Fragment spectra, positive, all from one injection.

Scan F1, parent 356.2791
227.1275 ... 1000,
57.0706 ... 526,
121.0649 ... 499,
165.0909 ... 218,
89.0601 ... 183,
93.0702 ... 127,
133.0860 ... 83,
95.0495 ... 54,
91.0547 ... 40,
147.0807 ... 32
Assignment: Ion formula C20H38NO4+; adduct and structure open. Class: Benzene and substituted derivatives. Estimated probability 1.00. Elutes at 416 s.
Fragment ions: 227.1275 C12H19O4+ | 165.0909 C10H13O2+ | 121.0649 C8H9O+ | 95.0495 C6H7O+ | 93.0702 C7H9+ | 91.0547 C7H7+ | 57.0706 C4H9+

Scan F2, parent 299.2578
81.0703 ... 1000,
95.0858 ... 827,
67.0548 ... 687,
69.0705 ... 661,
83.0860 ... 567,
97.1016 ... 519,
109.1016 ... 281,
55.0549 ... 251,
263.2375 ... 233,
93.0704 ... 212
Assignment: Ion formula C18H35O3+; adduct and structure open. Estimated probability 1.00. Elutes at 417 s.
Fragment ions: 263.2375 C18H31O+ (loss of 2 H2O) | 109.1016 C8H13+ | 97.1016 C7H13+ | 95.0858 C7H11+ | 93.0704 C7H9+ | 83.0860 C6H11+ | 81.0703 C6H9+ | 69.0705 C5H9+ | 67.0548 C5H7+ | 55.0549 C4H7+

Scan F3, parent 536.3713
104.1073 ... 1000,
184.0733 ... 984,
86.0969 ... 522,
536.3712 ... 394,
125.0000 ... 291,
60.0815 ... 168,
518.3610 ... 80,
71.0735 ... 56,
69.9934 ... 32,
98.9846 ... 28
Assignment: Lipid: LPC 19:1 (C27H54NO7P, [M+H]+). Elutes at 420 s.
Fragment ions: 536.3712 precursor | 518.3610 C27H53NO6P+ (loss of H2O) | 184.0733 C5H15NO4P+ | 125.0000 C2H6O4P+ | 104.1073 C5H14NO+ | 86.0969 C5H12N+ | 60.0815 C3H10N+

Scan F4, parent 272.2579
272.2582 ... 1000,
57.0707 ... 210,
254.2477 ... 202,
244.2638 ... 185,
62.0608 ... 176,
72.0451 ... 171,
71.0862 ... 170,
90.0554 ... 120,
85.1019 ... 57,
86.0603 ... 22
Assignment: [M+H]+ of NAE 14:0, C16H33NO2 (rule-based lipid annotation). Elutes at 421 s.
Fragment ions: 272.2582 precursor | 254.2477 C16H32NO+ (loss of H2O) | 244.2638 C15H34NO+ (loss of CO) | 90.0554 C3H8NO2+ | 86.0603 C4H8NO+ | 85.1019 C6H13+ | 72.0451 C3H6NO+ | 71.0862 C5H11+ | 62.0608 C2H8NO+ | 57.0707 C4H9+

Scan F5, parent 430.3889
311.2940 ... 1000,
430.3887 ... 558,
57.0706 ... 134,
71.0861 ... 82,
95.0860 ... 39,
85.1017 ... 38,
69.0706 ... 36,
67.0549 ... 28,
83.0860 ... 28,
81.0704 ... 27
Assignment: Ion formula C25H52NO4+; adduct and structure open. Estimated probability 0.93. Elutes at 423 s.
Fragment ions: 430.3887 precursor | 311.2940 C20H39O2+ | 71.0861 C5H11+ | 57.0706 C4H9+

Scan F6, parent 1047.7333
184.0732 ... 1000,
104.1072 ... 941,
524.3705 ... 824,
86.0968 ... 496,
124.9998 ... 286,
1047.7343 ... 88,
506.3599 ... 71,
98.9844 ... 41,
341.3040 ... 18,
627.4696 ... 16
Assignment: Ion formula C52H109N2O14P2+; adduct and structure open. Class: Glycerophospholipids. Estimated probability 0.99. Elutes at 428 s.
Fragment ions: 1047.7343 precursor | 506.3599 C26H53NO6P+ | 184.0732 C5H15NO4P+ | 124.9998 C2H6O4P+ | 104.1072 C5H14NO+ | 98.9844 H4O4P+ | 86.0968 C5H12N+

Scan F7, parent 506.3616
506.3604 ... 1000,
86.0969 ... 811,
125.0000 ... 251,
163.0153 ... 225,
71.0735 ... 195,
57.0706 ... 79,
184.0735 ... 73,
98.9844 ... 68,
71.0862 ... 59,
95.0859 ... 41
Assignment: Ion formula C26H53NO6P+; adduct and structure open. Estimated probability 1.00. Elutes at 432 s.
Fragment ions: 506.3604 precursor | 184.0735 C5H15NO4P+ | 163.0153 C5H8O4P+ | 125.0000 C2H6O4P+ | 98.9844 H4O4P+ | 95.0859 C7H11+ | 86.0969 C5H12N+ | 71.0862 C5H11+ | 57.0706 C4H9+

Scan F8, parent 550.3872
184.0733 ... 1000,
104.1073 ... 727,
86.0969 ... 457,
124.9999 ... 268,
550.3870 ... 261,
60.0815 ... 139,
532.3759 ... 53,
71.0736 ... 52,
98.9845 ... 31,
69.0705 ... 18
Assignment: [M+H]+ of LPC 20:1, C28H56NO7P (rule-based lipid annotation). Double-bond position and branching are not determined. Elutes at 434 s.
Fragment ions: 550.3870 precursor | 532.3759 C28H55NO6P+ (loss of H2O) | 184.0733 C5H15NO4P+ | 124.9999 C2H6O4P+ | 104.1073 C5H14NO+ | 86.0969 C5H12N+ | 60.0815 C3H10N+

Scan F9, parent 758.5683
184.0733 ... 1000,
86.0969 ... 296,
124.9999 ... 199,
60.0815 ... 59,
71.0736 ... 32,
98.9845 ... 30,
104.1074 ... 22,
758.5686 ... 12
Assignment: phosphatidylcholine; PC 34:2; C42H80NO8P; [M+H]+. Elutes at 435 s.
Fragment ions: 758.5686 precursor | 184.0733 C5H15NO4P+ | 124.9999 C2H6O4P+ | 86.0969 C5H12N+ | 60.0815 C3H10N+

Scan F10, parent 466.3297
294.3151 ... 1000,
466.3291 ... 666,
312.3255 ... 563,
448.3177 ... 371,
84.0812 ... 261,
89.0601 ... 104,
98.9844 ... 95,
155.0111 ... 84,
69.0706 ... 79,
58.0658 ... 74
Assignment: C23H49NO6P+; most likely C23H48NO6P as [M+H]+. No structure assigned. Estimated probability 0.97. Elutes at 436 s.
Fragment ions: 466.3291 precursor | 448.3177 C23H47NO5P+ (loss of H2O) | 312.3255 C20H42NO+ | 294.3151 C20H40N+ | 155.0111 C3H8O5P+ | 98.9844 H4O4P+ | 84.0812 C5H10N+ | 69.0706 C5H9+ | 58.0658 C3H8N+

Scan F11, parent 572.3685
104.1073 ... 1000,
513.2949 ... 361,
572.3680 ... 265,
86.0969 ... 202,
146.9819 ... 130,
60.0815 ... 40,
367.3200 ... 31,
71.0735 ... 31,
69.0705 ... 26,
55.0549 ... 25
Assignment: C28H56NNaO7P+; most likely C28H56NO7P as [M+Na]+. No structure assigned. Estimated probability 0.99. Elutes at 437 s.
Fragment ions: 572.3680 precursor | 513.2949 C25H47NaO7P+ (loss of C3H9N) | 146.9819 C2H5NaO4P+ | 104.1073 C5H14NO+ | 86.0969 C5H12N+

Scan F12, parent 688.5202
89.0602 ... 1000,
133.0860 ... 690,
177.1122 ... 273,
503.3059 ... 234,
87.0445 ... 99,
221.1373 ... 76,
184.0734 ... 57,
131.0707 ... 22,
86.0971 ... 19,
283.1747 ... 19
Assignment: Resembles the [M+NH4]+ spectrum of Polidocanol (CCCCCCCCCCCCOCCOCCOCCOCCOCCOCCOCCOCCOCCO, m/z 600.4681); the precursor differs by +C4H8O2. Likely C34H70O12, observed as [M+NH4]+. The formula is firmer than the structure. Elutes at 439 s.
Fragment ions: 503.3059 C22H47O12+ | 283.1747 C12H27O7+ | 177.1122 C8H17O4+ | 133.0860 C6H13O3+ | 131.0707 C6H11O3+ | 89.0602 C4H9O2+ | 87.0445 C4H7O2+

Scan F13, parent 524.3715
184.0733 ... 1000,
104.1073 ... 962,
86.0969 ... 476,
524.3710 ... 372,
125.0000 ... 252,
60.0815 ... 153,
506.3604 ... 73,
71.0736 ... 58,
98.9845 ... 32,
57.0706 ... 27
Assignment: Fragments are those of a lysophosphatidylcholine. Mass fits LPC 18:0, C26H54NO7P, as [M+H]+. Elutes at 440 s.
Fragment ions: 524.3710 precursor | 506.3604 C26H53NO6P+ (loss of H2O) | 184.0733 C5H15NO4P+ | 125.0000 C2H6O4P+ | 104.1073 C5H14NO+ | 86.0969 C5H12N+ | 60.0815 C3H10N+

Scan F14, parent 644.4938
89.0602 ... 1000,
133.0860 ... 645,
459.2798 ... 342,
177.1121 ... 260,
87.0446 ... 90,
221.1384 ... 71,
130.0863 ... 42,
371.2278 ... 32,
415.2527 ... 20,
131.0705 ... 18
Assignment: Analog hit: Polidocanol | CCCCCCCCCCCCOCCOCCOCCOCCOCCOCCOCCOCCOCCO | [M+NH4]+ | delta +44.0262 | +C2H4O. Formula C32H66O11, [M+NH4]+. Treat the relationship as a lead only. Elutes at 440 s.
Fragment ions: 459.2798 C20H43O11+ | 371.2278 C16H35O9+ | 221.1384 C10H21O5+ | 177.1121 C8H17O4+ | 133.0860 C6H13O3+ | 131.0705 C6H11O3+ | 89.0602 C4H9O2+ | 87.0446 C4H7O2+

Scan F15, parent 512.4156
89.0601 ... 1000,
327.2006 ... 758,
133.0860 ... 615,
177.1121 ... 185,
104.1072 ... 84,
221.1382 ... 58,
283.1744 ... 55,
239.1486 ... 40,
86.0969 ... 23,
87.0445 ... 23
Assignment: C26H58NO8+; most likely C26H54O8 as [M+NH4]+. No structure assigned. Class: Organooxygen compounds. Estimated probability 0.95. Elutes at 443 s.
Fragment ions: 239.1486 C10H23O6+ | 221.1382 C10H21O5+ | 177.1121 C8H17O4+ | 133.0860 C6H13O3+ | 89.0601 C4H9O2+
Structure candidates for C26H54O8 [M+NH4]+, most likely first: 0.30 Dodecylheptaglycol, CCCCCCCCCCCCOCCOCCOCCOCCOCCOCCOCCO | 0.05 CCCCCCCCCCC(C)OCCOCCOCCOCCOCCOCCOCCO (in silico) | 0.65 something else

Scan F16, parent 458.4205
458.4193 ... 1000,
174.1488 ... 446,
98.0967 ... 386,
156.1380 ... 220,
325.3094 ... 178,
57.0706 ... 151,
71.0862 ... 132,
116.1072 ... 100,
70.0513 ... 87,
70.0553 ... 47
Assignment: Ion formula C27H56NO4+; adduct and structure open. Estimated probability 0.97. Elutes at 448 s.
Fragment ions: 458.4193 precursor | 325.3094 C21H41O2+ | 174.1488 C9H20NO2+ | 156.1380 C9H18NO+ | 116.1072 C6H14NO+ | 98.0967 C6H12N+ | 71.0862 C5H11+ | 57.0706 C4H9+
Structure candidates for C27H55NO4 [M+H]+, most likely first: 0.12 CCCCCCCCCCCCCCCCCC(=O)OC(C)CN(CC(C)O)CC(C)O (in silico) | 0.88 something else

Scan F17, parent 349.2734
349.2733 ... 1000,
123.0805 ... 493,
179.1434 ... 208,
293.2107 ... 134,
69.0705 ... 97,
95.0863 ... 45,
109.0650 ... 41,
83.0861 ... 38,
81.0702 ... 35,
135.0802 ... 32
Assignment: Ion formula C22H37O3+; adduct and structure open. Estimated probability 1.00. Elutes at 448 s.
Fragment ions: 349.2733 precursor | 293.2107 C18H29O3+ (loss of C4H8) | 179.1434 C12H19O+ | 135.0802 C9H11O+ | 123.0805 C8H11O+ | 109.0650 C7H9O+ | 95.0863 C7H11+ | 83.0861 C6H11+ | 81.0702 C6H9+ | 69.0705 C5H9+

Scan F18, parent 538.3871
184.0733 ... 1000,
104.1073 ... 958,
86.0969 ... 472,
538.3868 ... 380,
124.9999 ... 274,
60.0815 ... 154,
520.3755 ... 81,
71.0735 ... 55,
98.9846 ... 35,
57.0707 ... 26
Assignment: Fragments are those of a lysophosphatidylcholine. Mass fits LPC 19:0, C27H56NO7P, as [M+H]+. Elutes at 452 s.
Fragment ions: 538.3868 precursor | 520.3755 C27H55NO6P+ (loss of H2O) | 184.0733 C5H15NO4P+ | 124.9999 C2H6O4P+ | 104.1073 C5H14NO+ | 86.0969 C5H12N+ | 60.0815 C3H10N+

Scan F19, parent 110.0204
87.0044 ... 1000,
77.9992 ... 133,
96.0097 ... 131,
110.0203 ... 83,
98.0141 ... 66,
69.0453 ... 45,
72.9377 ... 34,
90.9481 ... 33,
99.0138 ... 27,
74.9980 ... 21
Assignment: Not annotated. Elutes at 453 s.

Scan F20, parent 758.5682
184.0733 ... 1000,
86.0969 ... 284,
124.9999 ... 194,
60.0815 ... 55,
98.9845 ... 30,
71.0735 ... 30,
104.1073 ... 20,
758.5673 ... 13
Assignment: Level 3: PC 34:2 | C42H80NO8P | [M+H]+. Elutes at 458 s.
Fragment ions: 758.5673 precursor | 184.0733 C5H15NO4P+ | 124.9999 C2H6O4P+ | 86.0969 C5H12N+ | 60.0815 C3H10N+

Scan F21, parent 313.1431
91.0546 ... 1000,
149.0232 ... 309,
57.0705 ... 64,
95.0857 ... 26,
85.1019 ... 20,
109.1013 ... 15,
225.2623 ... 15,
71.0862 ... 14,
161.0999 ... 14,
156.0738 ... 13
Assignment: [M+H]+ of C19H20O4: Benzyl butyl phthalate, CCCCOC(=O)c1ccccc1C(=O)OCc1ccccc1, or an isomer much like it. Class: Benzene and substituted derivatives. Estimated probability 0.94. Elutes at 459 s.
Fragment ions: 149.0232 C8H5O3+ | 91.0546 C7H7+ | 57.0705 C4H9+
Structure candidates for C19H20O4 [M+H]+, most likely first: 0.94 Benzyl butyl phthalate, CCCCOC(=O)c1ccccc1C(=O)OCc1ccccc1 | 0.06 something else

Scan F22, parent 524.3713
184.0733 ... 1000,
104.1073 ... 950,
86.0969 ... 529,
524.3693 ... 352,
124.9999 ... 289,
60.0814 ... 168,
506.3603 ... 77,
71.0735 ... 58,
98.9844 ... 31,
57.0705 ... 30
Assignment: LPC 18:0, C26H54NO7P, [M+H]+; lysophosphatidylcholine by its class-specific fragments. Elutes at 462 s.
Fragment ions: 524.3693 precursor | 506.3603 C26H53NO6P+ (loss of H2O) | 184.0733 C5H15NO4P+ | 124.9999 C2H6O4P+ | 104.1073 C5H14NO+ | 86.0969 C5H12N+ | 60.0814 C3H10N+

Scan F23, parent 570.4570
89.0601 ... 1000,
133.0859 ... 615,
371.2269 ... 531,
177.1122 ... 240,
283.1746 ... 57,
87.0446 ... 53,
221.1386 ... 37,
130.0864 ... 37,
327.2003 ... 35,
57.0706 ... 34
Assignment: C29H64NO9+; most likely C29H60O9 as [M+NH4]+. No structure assigned. Class: Organooxygen compounds. Estimated probability 0.96. Elutes at 462 s.
Fragment ions: 371.2269 C16H35O9+ | 283.1746 C12H27O7+ | 177.1122 C8H17O4+ | 133.0859 C6H13O3+ | 89.0601 C4H9O2+ | 87.0446 C4H7O2+
Structure candidates for C29H60O9 [M+NH4]+, most likely first: 0.26 CCCCCCCCCCCC(C)OCCOCCOCCOCCOCCOCCOCCOCCO | 0.14 CCCCCCCCCCCCCOCCOCCOCCOCCOCCOCCOCCOCCO | 0.04 CCCCCCCCCCC(CC)OCCOCCOCCOCCOCCOCCOCCOCCO (in silico) | 0.03 CCCCCCC(CCCCCC)OCCOCCOCCOCCOCCOCCOCCOCCO (in silico) | 0.53 something else

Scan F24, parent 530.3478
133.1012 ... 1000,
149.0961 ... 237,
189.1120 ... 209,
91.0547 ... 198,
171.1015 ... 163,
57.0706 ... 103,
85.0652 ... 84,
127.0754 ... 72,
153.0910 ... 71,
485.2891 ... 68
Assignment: C31H48NO6+; most likely C31H44O6 as [M+NH4]+. No structure assigned. Class: Benzene and substituted derivatives. Estimated probability 0.90. Elutes at 462 s.
Fragment ions: 485.2891 C29H41O6+ (loss of C2H7N) | 189.1120 C9H17O4+ | 171.1015 C9H15O3+ | 153.0910 C9H13O2+ | 149.0961 C10H13O+ | 133.1012 C10H13+ | 127.0754 C7H11O2+ | 91.0547 C7H7+ | 85.0652 C5H9O+ | 57.0706 C4H9+

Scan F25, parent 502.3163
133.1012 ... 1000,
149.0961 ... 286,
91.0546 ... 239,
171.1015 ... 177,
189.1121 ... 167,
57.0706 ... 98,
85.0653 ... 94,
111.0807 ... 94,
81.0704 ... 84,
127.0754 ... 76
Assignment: Level 3: C29H40O6 | [M+NH4]+ | CCCc1ccc(C2OC(C(O)CO)C3OC(c4ccc(CCC)cc4)OC(CCC)C3O2)cc1 or isomer. Elutes at 463 s.
Fragment ions: 189.1121 C9H17O4+ | 171.1015 C9H15O3+ | 149.0961 C10H13O+ | 133.1012 C10H13+ | 91.0546 C7H7+ | 85.0653 C5H9O+

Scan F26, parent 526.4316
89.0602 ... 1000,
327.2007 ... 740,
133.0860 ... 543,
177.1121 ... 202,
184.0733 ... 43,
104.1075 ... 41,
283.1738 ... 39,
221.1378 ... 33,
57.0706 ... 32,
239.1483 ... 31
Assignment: C27H60NO8+; most likely C27H56O8 as [M+NH4]+. No structure assigned. Estimated probability 0.98. Elutes at 463 s.
Fragment ions: 327.2007 C14H31O8+
Structure candidates for C27H56O8 [M+NH4]+, most likely first: 0.19 CCCCCCCCCCCCCOCCOCCOCCOCCOCCOCCOCCO | 0.10 CCCCCCCCCCCC(C)OCCOCCOCCOCCOCCOCCOCCO (in silico) | 0.71 something else

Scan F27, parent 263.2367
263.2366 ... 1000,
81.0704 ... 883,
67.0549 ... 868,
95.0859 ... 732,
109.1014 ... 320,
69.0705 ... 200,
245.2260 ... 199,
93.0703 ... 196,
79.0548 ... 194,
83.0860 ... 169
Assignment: Ion formula C18H31O+; adduct and structure open. Class: Fatty Acyls. Estimated probability 1.00. Elutes at 465 s.
Fragment ions: 263.2366 precursor | 245.2260 C18H29+ (loss of H2O) | 109.1014 C8H13+ | 95.0859 C7H11+ | 93.0703 C7H9+ | 83.0860 C6H11+ | 81.0704 C6H9+ | 79.0548 C6H7+ | 69.0705 C5H9+ | 67.0549 C5H7+

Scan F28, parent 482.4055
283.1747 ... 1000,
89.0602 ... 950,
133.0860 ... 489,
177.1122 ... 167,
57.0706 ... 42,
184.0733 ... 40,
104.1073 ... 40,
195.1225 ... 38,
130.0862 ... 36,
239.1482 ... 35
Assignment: C25H56NO7+; most likely C25H52O7 as [M+NH4]+. No structure assigned. Estimated probability 0.92. Elutes at 465 s.
Fragment ions: 283.1747 C12H27O7+ | 57.0706 C4H9+
Structure candidates for C25H52O7 [M+NH4]+, most likely first: 0.28 CCCCCCCCCCCCCOCCOCCOCCOCCOCCOCCO | 0.06 CCCCCCCCCCCC(C)OCCOCCOCCOCCOCCOCCO (in silico) | 0.66 something else

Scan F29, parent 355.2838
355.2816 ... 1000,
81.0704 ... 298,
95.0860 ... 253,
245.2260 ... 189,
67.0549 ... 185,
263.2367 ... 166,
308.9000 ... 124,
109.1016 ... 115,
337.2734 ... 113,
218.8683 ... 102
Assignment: Level 3: C21H38O4 | [M+H]+ | MG 18:2 or isomer. Elutes at 466 s.
Fragment ions: 355.2816 precursor | 337.2734 C21H37O3+ (loss of H2O) | 263.2367 C18H31O+ (loss of C3H8O3) | 245.2260 C18H29+ | 109.1016 C8H13+ | 95.0860 C7H11+ | 81.0704 C6H9+

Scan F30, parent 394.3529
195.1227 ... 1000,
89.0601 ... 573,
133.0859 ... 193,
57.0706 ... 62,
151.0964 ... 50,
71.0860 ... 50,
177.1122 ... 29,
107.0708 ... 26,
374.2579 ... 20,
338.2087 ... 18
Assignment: C21H48NO5+; most likely C21H44O5 as [M+NH4]+. No structure assigned. Estimated probability 0.95. Elutes at 467 s.
Fragment ions: 195.1227 C8H19O5+ | 151.0964 C6H15O4+ | 71.0860 C5H11+ | 57.0706 C4H9+
Structure candidates for C21H44O5 [M+NH4]+, most likely first: 0.30 2-[2-[2-(2-tridecoxyethoxy)ethoxy]ethoxy]ethanol, CCCCCCCCCCCCCOCCOCCOCCOCCO | 0.05 2-[2-[2-[2-(11-methyldodecoxy)ethoxy]ethoxy]ethoxy]ethanol, CC(C)CCCCCCCCCCOCCOCCOCCOCCO | 0.65 something else

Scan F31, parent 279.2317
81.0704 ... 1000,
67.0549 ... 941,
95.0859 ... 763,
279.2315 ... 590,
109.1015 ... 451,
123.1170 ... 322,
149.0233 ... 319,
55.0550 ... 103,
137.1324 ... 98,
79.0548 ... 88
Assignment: Ion formula C18H31O2+; adduct and structure open. Class: Fatty Acyls. Estimated probability 1.00. Elutes at 469 s.
Fragment ions: 279.2315 precursor | 137.1324 C10H17+ | 123.1170 C9H15+ | 109.1015 C8H13+ | 95.0859 C7H11+ | 81.0704 C6H9+ | 79.0548 C6H7+ | 67.0549 C5H7+ | 55.0550 C4H7+

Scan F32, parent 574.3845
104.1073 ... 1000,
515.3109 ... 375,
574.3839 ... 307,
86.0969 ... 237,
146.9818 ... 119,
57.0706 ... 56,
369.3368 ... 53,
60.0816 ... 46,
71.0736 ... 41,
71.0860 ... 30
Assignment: C28H58NNaO7P+; most likely C28H58NO7P as [M+Na]+. No structure assigned. Class: Glycerophospholipids. Estimated probability 1.00. Elutes at 469 s.
Fragment ions: 574.3839 precursor | 515.3109 C25H49NaO7P+ (loss of C3H9N) | 369.3368 C23H45O3+ | 146.9818 C2H5NaO4P+ | 104.1073 C5H14NO+ | 86.0969 C5H12N+ | 60.0816 C3H10N+ | 57.0706 C4H9+

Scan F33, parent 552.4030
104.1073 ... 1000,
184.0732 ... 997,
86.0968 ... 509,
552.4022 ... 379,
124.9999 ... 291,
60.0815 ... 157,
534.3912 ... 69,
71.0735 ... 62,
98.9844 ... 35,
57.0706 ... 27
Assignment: lysophosphatidylcholine; LPC 20:0; C28H58NO7P; [M+H]+. Elutes at 471 s.
Fragment ions: 552.4022 precursor | 534.3912 C28H57NO6P+ (loss of H2O) | 184.0732 C5H15NO4P+ | 124.9999 C2H6O4P+ | 104.1073 C5H14NO+ | 86.0968 C5H12N+ | 60.0815 C3H10N+

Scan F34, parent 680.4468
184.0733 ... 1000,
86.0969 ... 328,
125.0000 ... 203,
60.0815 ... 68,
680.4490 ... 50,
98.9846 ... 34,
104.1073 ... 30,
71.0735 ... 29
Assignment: Ion formula C34H67NO10P+; adduct and structure open. Class: Glycerophospholipids. Estimated probability 0.99. Elutes at 472 s.
Fragment ions: 680.4490 precursor | 184.0733 C5H15NO4P+ | 125.0000 C2H6O4P+ | 86.0969 C5H12N+ | 60.0815 C3H10N+

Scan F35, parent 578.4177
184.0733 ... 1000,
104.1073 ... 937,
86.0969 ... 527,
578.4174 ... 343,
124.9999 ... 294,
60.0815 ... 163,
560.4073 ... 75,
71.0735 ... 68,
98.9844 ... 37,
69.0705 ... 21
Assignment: Fragments are those of a lysophosphatidylcholine. Mass fits LPC 22:1, C30H60NO7P, as [M+H]+. Double-bond position and branching are not determined. Elutes at 473 s.
Fragment ions: 578.4174 precursor | 560.4073 C30H59NO6P+ (loss of H2O) | 184.0733 C5H15NO4P+ | 124.9999 C2H6O4P+ | 104.1073 C5H14NO+ | 86.0969 C5H12N+ | 60.0815 C3H10N+

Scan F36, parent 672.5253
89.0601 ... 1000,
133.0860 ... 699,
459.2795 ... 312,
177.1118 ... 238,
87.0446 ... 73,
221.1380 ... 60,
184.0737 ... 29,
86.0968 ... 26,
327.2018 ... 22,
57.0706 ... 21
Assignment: C34H74NO11+; most likely C34H70O11 as [M+NH4]+. No structure assigned. Class: Organooxygen compounds. Estimated probability 0.92. Elutes at 481 s.
Fragment ions: 459.2795 C20H43O11+ | 221.1380 C10H21O5+ | 177.1118 C8H17O4+ | 133.0860 C6H13O3+ | 89.0601 C4H9O2+ | 87.0446 C4H7O2+
Structure candidates for C34H70O11 [M+NH4]+, most likely first: 0.28 CCCCCCCCCCCCCCOCCOCCOCCOCCOCCOCCOCCOCCOCCOCCO | 0.05 CCCCCCCCCCCCC(C)OCCOCCOCCOCCOCCOCCOCCOCCOCCOCCO (in silico) | 0.67 something else

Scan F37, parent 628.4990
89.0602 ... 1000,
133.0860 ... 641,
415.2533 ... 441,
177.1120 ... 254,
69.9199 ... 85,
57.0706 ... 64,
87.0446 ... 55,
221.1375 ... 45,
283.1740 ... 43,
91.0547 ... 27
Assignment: C32H70NO10+; most likely C32H66O10 as [M+NH4]+. No structure assigned. Class: Organooxygen compounds. Estimated probability 0.93. Elutes at 482 s.
Fragment ions: 415.2533 C18H39O10+ | 177.1120 C8H17O4+ | 133.0860 C6H13O3+ | 89.0602 C4H9O2+ | 87.0446 C4H7O2+ | 57.0706 C4H9+
Structure candidates for C32H66O10 [M+NH4]+, most likely first: 0.50 CCCCCCCCCCCCCCOCCOCCOCCOCCOCCOCCOCCOCCOCCO | 0.50 something else

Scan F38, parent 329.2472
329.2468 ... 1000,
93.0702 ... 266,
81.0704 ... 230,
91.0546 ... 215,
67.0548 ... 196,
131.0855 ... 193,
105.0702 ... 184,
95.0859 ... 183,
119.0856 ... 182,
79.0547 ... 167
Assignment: Ion formula C22H33O2+; adduct and structure open. Estimated probability 1.00. Elutes at 483 s.
Fragment ions: 329.2468 precursor | 131.0855 C10H11+ | 119.0856 C9H11+ | 105.0702 C8H9+ | 95.0859 C7H11+ | 93.0702 C7H9+ | 91.0546 C7H7+ | 81.0704 C6H9+ | 79.0547 C6H7+ | 67.0548 C5H7+

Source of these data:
Mass spectrometer: Q Exactive
Study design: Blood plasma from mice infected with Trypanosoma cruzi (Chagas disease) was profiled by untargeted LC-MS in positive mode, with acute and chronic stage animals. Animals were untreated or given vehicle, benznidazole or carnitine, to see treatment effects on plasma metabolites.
Method: polar C18, positive mode, Q Exactive
Run type: pooled QC
Data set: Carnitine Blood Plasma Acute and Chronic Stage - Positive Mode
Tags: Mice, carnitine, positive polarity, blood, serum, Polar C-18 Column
